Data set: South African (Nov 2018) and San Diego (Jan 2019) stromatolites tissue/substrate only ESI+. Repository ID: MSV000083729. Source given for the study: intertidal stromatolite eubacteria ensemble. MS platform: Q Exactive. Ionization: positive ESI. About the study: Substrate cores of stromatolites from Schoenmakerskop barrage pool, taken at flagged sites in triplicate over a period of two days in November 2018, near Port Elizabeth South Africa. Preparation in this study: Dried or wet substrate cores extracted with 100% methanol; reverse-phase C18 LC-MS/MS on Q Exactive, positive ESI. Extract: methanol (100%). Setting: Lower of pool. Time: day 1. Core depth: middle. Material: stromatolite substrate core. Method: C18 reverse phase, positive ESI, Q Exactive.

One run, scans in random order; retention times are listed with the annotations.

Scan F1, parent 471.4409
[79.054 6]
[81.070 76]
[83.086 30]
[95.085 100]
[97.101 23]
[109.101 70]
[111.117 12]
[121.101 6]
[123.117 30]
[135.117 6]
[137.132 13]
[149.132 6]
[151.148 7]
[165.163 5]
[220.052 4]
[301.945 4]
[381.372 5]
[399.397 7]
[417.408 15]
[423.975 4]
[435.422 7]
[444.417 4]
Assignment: Likely formula C29H58O4 ([M+H]+, ion C29H59O4+). Estimated probability 0.96. Observed at 8.77 min.
Assigned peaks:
  m/z 417.408 C29H53O+ (3 H2O lost)
  m/z 399.397 C29H51+ (H8O4 lost)
  m/z 381.372 C25H49O2+ (C4H10O2 lost)
  m/z 165.163 C12H21+
  m/z 151.148 C11H19+
  m/z 149.132 C11H17+
  m/z 137.132 C10H17+
  m/z 135.117 C10H15+
  m/z 123.117 C9H15+
  m/z 121.101 C9H13+
  m/z 111.117 C8H15+
  m/z 109.101 C8H13+
  m/z 97.101 C7H13+
  m/z 95.085 C7H11+
  m/z 83.086 C6H11+
  m/z 81.070 C6H9+
  m/z 79.054 C6H7+

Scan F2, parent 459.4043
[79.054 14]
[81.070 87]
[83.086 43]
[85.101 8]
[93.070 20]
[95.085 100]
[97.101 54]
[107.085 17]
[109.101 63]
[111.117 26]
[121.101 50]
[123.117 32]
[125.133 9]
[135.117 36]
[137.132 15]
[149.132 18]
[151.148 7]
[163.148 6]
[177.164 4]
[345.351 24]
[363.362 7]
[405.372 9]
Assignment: Likely formula C27H54O5 ([M+H]+, ion C27H55O5+). Estimated probability 0.99. Observed at 8.05 min.
Assigned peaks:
  m/z 405.372 C27H49O2+ (3 H2O lost)
  m/z 363.362 C25H47O+ (C2H8O4 lost)
  m/z 345.351 C25H45+
  m/z 177.164 C13H21+
  m/z 163.148 C12H19+
  m/z 151.148 C11H19+
  m/z 149.132 C11H17+
  m/z 137.132 C10H17+
  m/z 135.117 C10H15+
  m/z 125.133 C9H17+
  m/z 123.117 C9H15+
  m/z 121.101 C9H13+
  m/z 111.117 C8H15+
  m/z 109.101 C8H13+
  m/z 107.085 C8H11+
  m/z 97.101 C7H13+
  m/z 95.085 C7H11+
  m/z 93.070 C7H9+
  m/z 85.101 C6H13+
  m/z 83.086 C6H11+
  m/z 81.070 C6H9+
  m/z 79.054 C6H7+

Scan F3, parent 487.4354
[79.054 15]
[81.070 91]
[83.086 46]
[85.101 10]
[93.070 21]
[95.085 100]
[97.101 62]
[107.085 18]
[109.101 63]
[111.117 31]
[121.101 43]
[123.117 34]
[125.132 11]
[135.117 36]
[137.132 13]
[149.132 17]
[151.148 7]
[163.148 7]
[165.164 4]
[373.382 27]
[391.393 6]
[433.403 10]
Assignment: Likely formula C29H58O5 ([M+H]+, ion C29H59O5+). Estimated probability 0.83. Observed at 9.16 min.
Assigned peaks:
  m/z 433.403 C29H53O2+ (3 H2O lost)
  m/z 391.393 C27H51O+ (C2H8O4 lost)
  m/z 373.382 C27H49+
  m/z 163.148 C12H19+
  m/z 151.148 C11H19+
  m/z 149.132 C11H17+
  m/z 137.132 C10H17+
  m/z 135.117 C10H15+
  m/z 125.132 C9H17+
  m/z 123.117 C9H15+
  m/z 121.101 C9H13+
  m/z 111.117 C8H15+
  m/z 109.101 C8H13+
  m/z 107.085 C8H11+
  m/z 97.101 C7H13+
  m/z 95.085 C7H11+
  m/z 93.070 C7H9+
  m/z 85.101 C6H13+
  m/z 83.086 C6H11+
  m/z 81.070 C6H9+
  m/z 79.054 C6H7+

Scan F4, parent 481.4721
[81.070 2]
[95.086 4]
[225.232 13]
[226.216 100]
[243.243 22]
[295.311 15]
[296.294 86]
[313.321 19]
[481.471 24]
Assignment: Likely formula C30H60N2O2 ([M+H]+, ion C30H61N2O2+). Estimated probability 0.99. Observed at 9.83 min.
Candidates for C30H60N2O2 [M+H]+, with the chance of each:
  CCCCCCCCCCCCCCCC(=O)NCCCNC(=O)CCCCCCCCCC (in silico): 13%
  something else: 87%
Assigned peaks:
  m/z 481.471 C30H61N2O2+ precursor
  m/z 313.321 C19H41N2O+
  m/z 296.294 C19H38NO+
  m/z 295.311 C19H39N2+
  m/z 243.243 C14H31N2O+
  m/z 226.216 C14H28NO+
  m/z 225.232 C14H29N2+

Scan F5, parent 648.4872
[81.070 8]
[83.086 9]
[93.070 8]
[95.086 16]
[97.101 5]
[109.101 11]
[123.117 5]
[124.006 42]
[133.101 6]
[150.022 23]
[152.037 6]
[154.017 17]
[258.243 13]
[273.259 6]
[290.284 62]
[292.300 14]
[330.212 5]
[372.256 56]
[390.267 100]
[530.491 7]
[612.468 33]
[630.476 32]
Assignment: Likely formula C35H69NO7S ([M+H]+, ion C35H70NO7S+). Estimated probability 0.80. Observed at 9.57 min.
Assigned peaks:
  m/z 630.476 C35H68NO6S+ (H2O lost)
  m/z 612.468 C35H66NO5S+ (2 H2O lost)
  m/z 390.267 C20H40NO4S+
  m/z 372.256 C20H38NO3S+
  m/z 292.300 C20H38N+
  m/z 290.284 C20H36N+
  m/z 273.259 C20H33+
  m/z 258.243 C15H32NO2+
  m/z 154.017 C3H8NO4S+
  m/z 152.037 C4H10NO3S+
  m/z 150.022 C4H8NO3S+
  m/z 133.101 C10H13+
  m/z 124.006 C2H6NO3S+
  m/z 123.117 C9H15+
  m/z 109.101 C8H13+
  m/z 97.101 C7H13+
  m/z 95.086 C7H11+
  m/z 93.070 C7H9+
  m/z 83.086 C6H11+
  m/z 81.070 C6H9+

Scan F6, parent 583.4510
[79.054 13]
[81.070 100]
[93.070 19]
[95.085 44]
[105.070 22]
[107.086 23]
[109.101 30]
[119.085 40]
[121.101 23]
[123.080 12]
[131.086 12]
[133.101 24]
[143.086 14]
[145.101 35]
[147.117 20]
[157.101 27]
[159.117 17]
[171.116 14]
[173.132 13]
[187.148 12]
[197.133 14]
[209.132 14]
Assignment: Formula C41H58O2 ([M+H]+), rings plus double bonds: 13. No structure assigned. Observed at 11.24 min.
Assigned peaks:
  m/z 209.132 C16H17+
  m/z 197.133 C15H17+
  m/z 187.148 C14H19+
  m/z 173.132 C13H17+
  m/z 171.116 C13H15+
  m/z 159.117 C12H15+
  m/z 157.101 C12H13+
  m/z 147.117 C11H15+
  m/z 145.101 C11H13+
  m/z 143.086 C11H11+
  m/z 133.101 C10H13+
  m/z 131.086 C10H11+
  m/z 123.080 C8H11O+
  m/z 121.101 C9H13+
  m/z 119.085 C9H11+
  m/z 109.101 C8H13+
  m/z 107.086 C8H11+
  m/z 105.070 C8H9+
  m/z 95.085 C7H11+
  m/z 93.070 C7H9+
  m/z 81.070 C6H9+
  m/z 79.054 C6H7+

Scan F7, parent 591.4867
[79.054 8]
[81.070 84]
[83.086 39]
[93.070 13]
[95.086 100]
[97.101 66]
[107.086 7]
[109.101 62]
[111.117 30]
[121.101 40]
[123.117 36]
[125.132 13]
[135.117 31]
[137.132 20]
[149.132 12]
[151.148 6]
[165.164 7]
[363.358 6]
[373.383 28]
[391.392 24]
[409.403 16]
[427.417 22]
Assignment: Likely formula C33H66O8 ([M+H]+, ion C33H67O8+). Estimated probability 0.94. Observed at 6.81 min.
Candidates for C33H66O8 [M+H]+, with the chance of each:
  CC(O)CC(O)CCCCCCCCCCCCCCCCCCCCCC(O)CCOC1OCC(O)C(O)C1O (in silico): 13%
  something else: 87%
Assigned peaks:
  m/z 409.403 C27H53O2+
  m/z 165.164 C12H21+
  m/z 151.148 C11H19+
  m/z 149.132 C11H17+
  m/z 137.132 C10H17+
  m/z 135.117 C10H15+
  m/z 125.132 C9H17+
  m/z 123.117 C9H15+
  m/z 121.101 C9H13+
  m/z 111.117 C8H15+
  m/z 109.101 C8H13+
  m/z 107.086 C8H11+
  m/z 97.101 C7H13+
  m/z 95.086 C7H11+
  m/z 93.070 C7H9+
  m/z 83.086 C6H11+
  m/z 81.070 C6H9+
  m/z 79.054 C6H7+

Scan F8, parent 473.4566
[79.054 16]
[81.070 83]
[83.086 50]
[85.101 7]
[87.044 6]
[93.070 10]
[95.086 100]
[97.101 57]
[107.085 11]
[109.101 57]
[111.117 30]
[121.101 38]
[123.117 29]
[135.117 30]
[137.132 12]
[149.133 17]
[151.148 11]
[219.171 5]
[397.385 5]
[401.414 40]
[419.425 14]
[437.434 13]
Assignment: Likely formula C29H60O4 ([M+H]+, ion C29H61O4+). Estimated probability 0.99. Observed at 8.60 min.
Assigned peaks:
  m/z 437.434 C29H57O2+ (2 H2O lost)
  m/z 419.425 C29H55O+ (3 H2O lost)
  m/z 401.414 C29H53+ (H8O4 lost)
  m/z 151.148 C11H19+
  m/z 149.133 C11H17+
  m/z 137.132 C10H17+
  m/z 135.117 C10H15+
  m/z 123.117 C9H15+
  m/z 121.101 C9H13+
  m/z 111.117 C8H15+
  m/z 109.101 C8H13+
  m/z 107.085 C8H11+
  m/z 97.101 C7H13+
  m/z 95.086 C7H11+
  m/z 93.070 C7H9+
  m/z 87.044 C4H7O2+
  m/z 85.101 C6H13+
  m/z 83.086 C6H11+
  m/z 81.070 C6H9+
  m/z 79.054 C6H7+

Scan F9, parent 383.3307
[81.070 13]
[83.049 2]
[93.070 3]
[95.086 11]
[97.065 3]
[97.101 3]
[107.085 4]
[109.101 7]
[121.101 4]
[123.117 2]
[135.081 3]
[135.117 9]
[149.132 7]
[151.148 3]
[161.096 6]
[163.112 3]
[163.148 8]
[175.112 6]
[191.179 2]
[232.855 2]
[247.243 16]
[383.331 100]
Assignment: [M+H]+ of C27H42O. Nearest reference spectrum Cholest-4,6-Dien-3-One, CC(C)CCCC(C)C1CCC2C3C=CC4=CC(=O)CCC4(C)C3CCC12C; the fit is partial, so an isomer is as likely. The isomer CC(C)CCCC(C)C1CCC2C3=CC=C4CC(=O)CCC4(C)C3CCC21C fits about as well. Observed at 10.43 min.
Assigned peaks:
  m/z 383.331 C27H43O+ precursor
  m/z 247.243 C18H31+
  m/z 191.179 C14H23+
  m/z 175.112 C12H15O+
  m/z 163.148 C12H19+
  m/z 163.112 C11H15O+
  m/z 161.096 C11H13O+
  m/z 151.148 C11H19+
  m/z 149.132 C11H17+
  m/z 135.117 C10H15+
  m/z 123.117 C9H15+
  m/z 121.101 C9H13+
  m/z 109.101 C8H13+
  m/z 107.085 C8H11+
  m/z 97.065 C6H9O+
  m/z 95.086 C7H11+
  m/z 81.070 C6H9+

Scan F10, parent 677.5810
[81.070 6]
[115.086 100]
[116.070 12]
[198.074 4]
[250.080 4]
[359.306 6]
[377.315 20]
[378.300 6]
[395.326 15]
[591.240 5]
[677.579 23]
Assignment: Likely formula C41H76N2O5 ([M+H]+, ion C41H77N2O5+). Estimated probability 0.90. Observed at 11.70 min.
Candidates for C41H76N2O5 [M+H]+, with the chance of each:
  CCCCCCCCC=CCCCCCCCC(=O)OC(C=CCCCCCCCC)CCCCCCC(=O)NC(CCCN)C(=O)O: 6%
  CCCCCCCCC=CCCCCCCCC(=O)OC(CCCCCC=CCCCCCCCC)CC(=O)NC(CCCN)C(=O)O (in silico): 5%
  something else: 89%
Assigned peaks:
  m/z 677.579 C41H77N2O5+ precursor
  m/z 395.326 C23H43N2O3+
  m/z 378.300 C23H40NO3+
  m/z 377.315 C23H41N2O2+
  m/z 359.306 C23H39N2O+
  m/z 116.070 C5H10NO2+
  m/z 115.086 C5H11N2O+
  m/z 81.070 C6H9+

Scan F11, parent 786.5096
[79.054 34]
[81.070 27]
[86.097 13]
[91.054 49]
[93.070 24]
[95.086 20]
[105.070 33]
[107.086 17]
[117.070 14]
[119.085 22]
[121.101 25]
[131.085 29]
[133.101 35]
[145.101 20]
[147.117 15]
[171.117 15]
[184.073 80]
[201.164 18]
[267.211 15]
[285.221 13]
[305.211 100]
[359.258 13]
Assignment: Level 4: C45H73NO8P+. Observed at 8.52 min.
Assigned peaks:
  m/z 359.258 C23H35O3+
  m/z 305.211 C19H29O3+
  m/z 285.221 C20H29O+
  m/z 267.211 C20H27+
  m/z 201.164 C15H21+
  m/z 184.073 C5H15NO4P+
  m/z 171.117 C13H15+
  m/z 147.117 C11H15+
  m/z 145.101 C11H13+
  m/z 133.101 C10H13+
  m/z 131.085 C10H11+
  m/z 121.101 C9H13+
  m/z 119.085 C9H11+
  m/z 117.070 C9H9+
  m/z 107.086 C8H11+
  m/z 105.070 C8H9+
  m/z 95.086 C7H11+
  m/z 93.070 C7H9+
  m/z 91.054 C7H7+
  m/z 86.097 C5H12N+
  m/z 81.070 C6H9+
  m/z 79.054 C6H7+

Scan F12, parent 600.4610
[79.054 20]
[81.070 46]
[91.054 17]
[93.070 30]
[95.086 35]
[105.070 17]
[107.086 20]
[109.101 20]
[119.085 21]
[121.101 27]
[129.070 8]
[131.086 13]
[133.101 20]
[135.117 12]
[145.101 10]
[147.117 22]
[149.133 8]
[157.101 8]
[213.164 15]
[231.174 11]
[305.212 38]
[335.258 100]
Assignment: Level 3: DG 16:4_18:3 | C37H58O5 | [M+NH4]+. Observed at 10.09 min.
Assigned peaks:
  m/z 335.258 C21H35O3+
  m/z 305.212 C19H29O3+
  m/z 231.174 C16H23O+
  m/z 213.164 C16H21+
  m/z 157.101 C12H13+
  m/z 149.133 C11H17+
  m/z 147.117 C11H15+
  m/z 145.101 C11H13+
  m/z 135.117 C10H15+
  m/z 133.101 C10H13+
  m/z 131.086 C10H11+
  m/z 129.070 C10H9+
  m/z 121.101 C9H13+
  m/z 119.085 C9H11+
  m/z 109.101 C8H13+
  m/z 107.086 C8H11+
  m/z 105.070 C8H9+
  m/z 95.086 C7H11+
  m/z 93.070 C7H9+
  m/z 91.054 C7H7+
  m/z 81.070 C6H9+
  m/z 79.054 C6H7+

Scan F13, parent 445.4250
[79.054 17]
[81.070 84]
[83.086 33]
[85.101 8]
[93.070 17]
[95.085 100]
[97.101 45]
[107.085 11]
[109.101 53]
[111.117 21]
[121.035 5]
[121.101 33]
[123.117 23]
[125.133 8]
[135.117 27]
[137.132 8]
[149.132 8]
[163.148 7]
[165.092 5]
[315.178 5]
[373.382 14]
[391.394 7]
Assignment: Likely formula C27H56O4 ([M+H]+, ion C27H57O4+). Estimated probability 0.99. Observed at 7.51 min.
Assigned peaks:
  m/z 391.394 C27H51O+ (3 H2O lost)
  m/z 373.382 C27H49+ (H8O4 lost)
  m/z 163.148 C12H19+
  m/z 149.132 C11H17+
  m/z 137.132 C10H17+
  m/z 135.117 C10H15+
  m/z 125.133 C9H17+
  m/z 123.117 C9H15+
  m/z 121.101 C9H13+
  m/z 111.117 C8H15+
  m/z 109.101 C8H13+
  m/z 107.085 C8H11+
  m/z 97.101 C7H13+
  m/z 95.085 C7H11+
  m/z 93.070 C7H9+
  m/z 85.101 C6H13+
  m/z 83.086 C6H11+
  m/z 81.070 C6H9+
  m/z 79.054 C6H7+

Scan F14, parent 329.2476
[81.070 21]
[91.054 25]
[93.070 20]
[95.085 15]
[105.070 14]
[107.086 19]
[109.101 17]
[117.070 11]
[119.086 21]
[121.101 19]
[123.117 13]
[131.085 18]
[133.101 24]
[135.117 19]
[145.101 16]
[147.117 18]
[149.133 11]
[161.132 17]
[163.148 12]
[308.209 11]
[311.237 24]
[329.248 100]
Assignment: The ion is C22H33O2+. Estimated probability 1.00. Observed at 6.74 min.
Assigned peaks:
  m/z 329.248 C22H33O2+ precursor
  m/z 311.237 C22H31O+ (H2O lost)
  m/z 163.148 C12H19+
  m/z 161.132 C12H17+
  m/z 149.133 C11H17+
  m/z 147.117 C11H15+
  m/z 145.101 C11H13+
  m/z 135.117 C10H15+
  m/z 133.101 C10H13+
  m/z 131.085 C10H11+
  m/z 123.117 C9H15+
  m/z 121.101 C9H13+
  m/z 119.086 C9H11+
  m/z 117.070 C9H9+
  m/z 109.101 C8H13+
  m/z 107.086 C8H11+
  m/z 105.070 C8H9+
  m/z 95.085 C7H11+
  m/z 93.070 C7H9+
  m/z 91.054 C7H7+
  m/z 81.070 C6H9+

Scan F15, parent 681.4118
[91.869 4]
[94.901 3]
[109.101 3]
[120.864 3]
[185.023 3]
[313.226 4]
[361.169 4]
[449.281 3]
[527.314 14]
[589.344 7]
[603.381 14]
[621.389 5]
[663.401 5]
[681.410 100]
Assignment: Likely formula C42H58O6 ([M+Na]+, ion C42H58NaO6+). Class: Prenol lipids. Estimated probability 0.94. Observed at 7.79 min.
Candidates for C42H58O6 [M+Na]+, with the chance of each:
  Fucoxanthin, CC(=O)OC1CC(C)(C)C(=C=CC(C)=CC=CC(C)=CC=CC=C(C)C=CC=C(C)C(=O)CC23OC2(C)CC(O)CC3(C)C)C(C)(O)C1: 30%
  something else: 70%
Assigned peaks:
  m/z 681.410 C42H58NaO6+ precursor
  m/z 663.401 C42H56NaO5+ (H2O lost)
  m/z 621.389 C40H54NaO4+ (C2H4O2 lost)
  m/z 449.281 C31H38NaO+
  m/z 109.101 C8H13+

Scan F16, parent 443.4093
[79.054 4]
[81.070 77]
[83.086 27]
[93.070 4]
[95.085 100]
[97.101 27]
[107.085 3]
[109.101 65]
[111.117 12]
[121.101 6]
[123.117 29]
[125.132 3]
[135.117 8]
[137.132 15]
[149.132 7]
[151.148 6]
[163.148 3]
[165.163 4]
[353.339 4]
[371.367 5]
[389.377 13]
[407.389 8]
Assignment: Likely formula C27H54O4 ([M+H]+, ion C27H55O4+). Estimated probability 0.94. Observed at 7.64 min.
Assigned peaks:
  m/z 407.389 C27H51O2+ (2 H2O lost)
  m/z 389.377 C27H49O+ (3 H2O lost)
  m/z 371.367 C27H47+ (H8O4 lost)
  m/z 151.148 C11H19+
  m/z 149.132 C11H17+
  m/z 137.132 C10H17+
  m/z 135.117 C10H15+
  m/z 123.117 C9H15+
  m/z 121.101 C9H13+
  m/z 111.117 C8H15+
  m/z 109.101 C8H13+
  m/z 97.101 C7H13+
  m/z 95.085 C7H11+
  m/z 83.086 C6H11+
  m/z 81.070 C6H9+
  m/z 79.054 C6H7+

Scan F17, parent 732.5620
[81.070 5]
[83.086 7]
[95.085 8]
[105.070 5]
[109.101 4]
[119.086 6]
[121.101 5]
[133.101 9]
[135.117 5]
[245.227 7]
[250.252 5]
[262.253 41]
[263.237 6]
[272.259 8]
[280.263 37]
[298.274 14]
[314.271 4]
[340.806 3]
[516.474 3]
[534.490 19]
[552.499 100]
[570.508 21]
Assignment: Likely formula C40H77NO10 ([M+H]+, ion C40H78NO10+). Estimated probability 0.98. Observed at 8.82 min.
Assigned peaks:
  m/z 570.508 C34H68NO5+
  m/z 552.499 C34H66NO4+
  m/z 534.490 C34H64NO3+
  m/z 298.274 C18H36NO2+
  m/z 280.263 C18H34NO+
  m/z 272.259 C16H34NO2+
  m/z 263.237 C18H31O+
  m/z 262.253 C18H32N+
  m/z 250.252 C17H32N+
  m/z 245.227 C18H29+
  m/z 135.117 C10H15+
  m/z 133.101 C10H13+
  m/z 121.101 C9H13+
  m/z 119.086 C9H11+
  m/z 109.101 C8H13+
  m/z 105.070 C8H9+
  m/z 95.085 C7H11+
  m/z 83.086 C6H11+
  m/z 81.070 C6H9+

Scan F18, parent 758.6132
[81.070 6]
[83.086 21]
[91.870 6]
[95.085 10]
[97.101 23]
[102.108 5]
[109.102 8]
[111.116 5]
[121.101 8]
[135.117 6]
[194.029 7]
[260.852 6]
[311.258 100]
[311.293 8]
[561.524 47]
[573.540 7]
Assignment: C43H84NO9+ fits the precursor and fragments; [M+H]+ of C43H83NO9. Structure not assigned. Observed at 11.68 min.
Assigned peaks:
  m/z 561.524 C37H69O3+
  m/z 311.293 C20H39O2+
  m/z 311.258 C19H35O3+
  m/z 194.029 C5H8NO7+
  m/z 135.117 C10H15+
  m/z 121.101 C9H13+
  m/z 111.116 C8H15+
  m/z 109.102 C8H13+
  m/z 97.101 C7H13+
  m/z 95.085 C7H11+
  m/z 83.086 C6H11+
  m/z 81.070 C6H9+

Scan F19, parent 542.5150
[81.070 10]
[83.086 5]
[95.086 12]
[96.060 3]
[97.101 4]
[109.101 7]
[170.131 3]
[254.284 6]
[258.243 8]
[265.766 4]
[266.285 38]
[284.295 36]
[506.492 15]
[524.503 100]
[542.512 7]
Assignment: Likely formula C33H67NO4 ([M+H]+, ion C33H68NO4+). Class: Sphingolipids. Estimated probability 0.99. Observed at 10.58 min.
Assigned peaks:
  m/z 542.512 C33H68NO4+ precursor
  m/z 524.503 C33H66NO3+ (H2O lost)
  m/z 506.492 C33H64NO2+ (2 H2O lost)
  m/z 284.295 C18H38NO+
  m/z 266.285 C18H36N+
  m/z 258.243 C15H32NO2+
  m/z 254.284 C17H36N+
  m/z 109.101 C8H13+
  m/z 97.101 C7H13+
  m/z 95.086 C7H11+
  m/z 83.086 C6H11+
  m/z 81.070 C6H9+

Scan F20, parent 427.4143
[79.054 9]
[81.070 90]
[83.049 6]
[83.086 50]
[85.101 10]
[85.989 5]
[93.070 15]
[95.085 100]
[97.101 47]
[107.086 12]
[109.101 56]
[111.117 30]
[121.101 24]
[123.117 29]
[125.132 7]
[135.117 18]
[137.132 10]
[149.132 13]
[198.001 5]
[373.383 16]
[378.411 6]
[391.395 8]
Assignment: The ion is C27H55O3+. Estimated probability 0.98. Observed at 7.54 min.
Assigned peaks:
  m/z 391.395 C27H51O+ (2 H2O lost)
  m/z 373.383 C27H49+ (3 H2O lost)
  m/z 149.132 C11H17+
  m/z 137.132 C10H17+
  m/z 135.117 C10H15+
  m/z 125.132 C9H17+
  m/z 123.117 C9H15+
  m/z 121.101 C9H13+
  m/z 111.117 C8H15+
  m/z 109.101 C8H13+
  m/z 107.086 C8H11+
  m/z 97.101 C7H13+
  m/z 95.085 C7H11+
  m/z 93.070 C7H9+
  m/z 85.101 C6H13+
  m/z 83.086 C6H11+
  m/z 83.049 C5H7O+
  m/z 81.070 C6H9+
  m/z 79.054 C6H7+
